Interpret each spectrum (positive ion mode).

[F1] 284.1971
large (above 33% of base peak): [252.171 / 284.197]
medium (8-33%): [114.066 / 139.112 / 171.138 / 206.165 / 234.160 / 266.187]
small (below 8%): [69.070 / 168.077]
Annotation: C14H26N3O3+; most likely C14H25N3O3 as [M+H]+. No structure assigned. Estimated probability 0.95. Eluted at 288 s.
Peaks:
- 284.197 precursor
- 266.187 C14H24N3O2+ (loss of H2O)
- 252.171 C13H22N3O2+ (loss of CH4O)
- 234.160 C13H20N3O+ (loss of CH6O2)
- 206.165 C12H20N3+ (loss of C2H6O3)
- 171.138 C10H19O2+ (loss of C4H7N3O)
- 168.077 C7H10N3O2+ (loss of C7H16O)
- 139.112 C9H15O+ (loss of C5H11N3O2)
- 114.066 C4H8N3O+ (loss of C10H18O2)
- 69.070 C5H9+

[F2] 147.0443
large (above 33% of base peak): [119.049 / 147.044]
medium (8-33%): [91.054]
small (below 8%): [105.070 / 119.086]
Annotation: Composition C9H7O2+; not identified further. Estimated probability 1.00. Eluted at 289 s.
Peaks:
- 147.044 precursor
- 119.049 C8H7O+ (loss of CO)
- 91.054 C7H7+ (loss of C2O2)

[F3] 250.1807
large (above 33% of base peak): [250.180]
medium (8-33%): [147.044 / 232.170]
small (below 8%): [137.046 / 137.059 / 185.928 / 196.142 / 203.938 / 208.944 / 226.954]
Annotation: Composition C15H24NO2+; not identified further. Estimated probability 0.94. Eluted at 290 s.
Peaks:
- 250.180 precursor
- 232.170 C15H22NO+ (loss of H2O)
- 137.059 C8H9O2+ (loss of C7H15N)

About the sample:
Acquired on: Q Exactive
Run details: method: reverse phase C18, positive ESI, Q Exactive; extract: methanol-water 1:1; material: Burger
Project: Burger ingredients common human diet
